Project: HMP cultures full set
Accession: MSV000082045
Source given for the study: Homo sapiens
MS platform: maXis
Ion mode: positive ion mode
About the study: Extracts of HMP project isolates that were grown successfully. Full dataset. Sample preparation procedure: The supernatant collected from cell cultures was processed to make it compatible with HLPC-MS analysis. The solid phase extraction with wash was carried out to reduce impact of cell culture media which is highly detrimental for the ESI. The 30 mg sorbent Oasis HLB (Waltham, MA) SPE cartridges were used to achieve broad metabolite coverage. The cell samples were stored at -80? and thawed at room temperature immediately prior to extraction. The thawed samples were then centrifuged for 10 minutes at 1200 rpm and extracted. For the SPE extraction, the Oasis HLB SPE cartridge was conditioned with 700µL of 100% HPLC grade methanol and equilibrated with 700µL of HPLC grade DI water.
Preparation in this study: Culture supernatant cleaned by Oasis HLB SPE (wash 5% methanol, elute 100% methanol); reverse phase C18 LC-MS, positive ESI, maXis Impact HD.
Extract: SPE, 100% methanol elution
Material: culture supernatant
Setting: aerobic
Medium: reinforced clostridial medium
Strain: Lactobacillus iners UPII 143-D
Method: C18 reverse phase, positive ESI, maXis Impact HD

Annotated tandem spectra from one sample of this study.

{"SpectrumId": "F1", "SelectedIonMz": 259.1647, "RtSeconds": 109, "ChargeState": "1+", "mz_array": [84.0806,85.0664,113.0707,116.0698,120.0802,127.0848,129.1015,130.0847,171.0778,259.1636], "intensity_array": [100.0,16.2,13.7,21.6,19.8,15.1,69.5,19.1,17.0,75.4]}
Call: Likely formula C12H22N2O4 ([M+H]+, ion C12H23N2O4+).
Peaks: 84.0806 C5H10N+ (C7H13NO4 lost); 113.0707 C5H9N2O+ (C7H14O3 lost); 116.0698 C5H10NO2+ (C7H13NO2 lost); 127.0848 C6H11N2O+ (C6H12O3 lost); 130.0847 C6H12NO2+ (C6H11NO2 lost); 259.1636 C12H23N2O4+ precursor
Structure candidates for C12H22N2O4 [M+H]+, most likely first: CC(=O)CCCC(=O)NC(CCCCN)C(=O)O (in silico), p=0.11; CCC(C)C(=O)C(=O)NC(CCCCN)C(=O)O (in silico), p=0.03; CC(C)CC(=O)C(=O)NC(CCCCN)C(=O)O (in silico), p=0.03; CCCCC(=O)C(=O)NC(CCCCN)C(=O)O (in silico), p=0.03; not listed, p=0.80

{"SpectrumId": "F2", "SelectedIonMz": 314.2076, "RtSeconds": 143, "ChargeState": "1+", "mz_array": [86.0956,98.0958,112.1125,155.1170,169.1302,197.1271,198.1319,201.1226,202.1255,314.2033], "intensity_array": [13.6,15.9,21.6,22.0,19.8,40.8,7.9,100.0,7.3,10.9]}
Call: The ion is C15H28N3O4+. Class: Carboxylic acids and derivatives.
Peaks: 86.0956 C5H12N+; 98.0958 C6H12N+; 112.1125 C7H14N+; 155.1170 C8H15N2O+ (C7H13NO3 lost); 197.1271 C10H17N2O2+ (C5H11NO2 lost); 201.1226 C9H17N2O3+ (C6H11NO lost); 314.2033 C15H28N3O4+ precursor

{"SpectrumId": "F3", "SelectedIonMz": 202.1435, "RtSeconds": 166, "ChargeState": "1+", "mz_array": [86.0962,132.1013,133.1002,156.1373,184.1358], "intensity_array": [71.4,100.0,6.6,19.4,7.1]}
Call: Likely formula C10H19NO3 ([M+H]+, ion C10H20NO3+). Class: Carboxylic acids and derivatives.
Peaks: 86.0962 C5H12N+ (C5H8O3 lost); 132.1013 C6H14NO2+ (C4H6O lost); 156.1373 C9H18NO+ (CH2O2 lost)
Structure candidates for C10H19NO3 [M+H]+, most likely first: 3-methyl-2-(2-methylpropanoylamino)pentanoic acid, CCC(C)C(NC(=O)C(C)C)C(=O)O, p=0.06; C4:0 N-Acyl Leucine, CCCC(=O)NC(CC(C)C)C(=O)O, p=0.04; not listed, p=0.90

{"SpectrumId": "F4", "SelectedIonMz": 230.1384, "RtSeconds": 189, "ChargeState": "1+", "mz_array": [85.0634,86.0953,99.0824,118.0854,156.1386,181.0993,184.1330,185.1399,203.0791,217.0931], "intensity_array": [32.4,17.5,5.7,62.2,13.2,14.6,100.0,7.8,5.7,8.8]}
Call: Likely formula C11H19NO4 ([M+H]+, ion C11H20NO4+).
Peaks: 85.0634 C5H9O+ (C6H11NO3 lost); 86.0953 C5H12N+ (C6H8O4 lost); 118.0854 C5H12NO2+ (C6H8O2 lost); 156.1386 C9H18NO+ (C2H2O3 lost); 184.1330 C10H18NO2+ (CH2O2 lost)
Structure candidates for C11H19NO4 [M+H]+, most likely first: 3-methyl-2-(5-oxohexanoylamino)butanoic acid, CC(=O)CCCC(=O)NC(C(=O)O)C(C)C, p=0.15; CCC(C)C(=O)C(=O)NC(C(=O)O)C(C)C (in silico), p=0.06; 3-methyl-2-[(4-methyl-2-oxopentanoyl)amino]butanoic acid, CC(C)CC(=O)C(=O)NC(C(=O)O)C(C)C (in silico), p=0.03; not listed, p=0.76

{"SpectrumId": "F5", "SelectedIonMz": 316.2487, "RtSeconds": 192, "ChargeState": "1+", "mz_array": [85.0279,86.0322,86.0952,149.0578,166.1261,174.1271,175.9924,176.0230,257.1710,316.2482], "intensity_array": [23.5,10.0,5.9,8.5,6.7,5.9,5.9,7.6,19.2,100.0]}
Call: acylcarnitine; CAR 10:0; C17H33NO4; [M+H]+. Branching and the place of the chain on the backbone are not determined.
Peaks: 85.0279 C4H5O2+; 86.0952 C5H12N+; 316.2482 C17H34NO4+ precursor
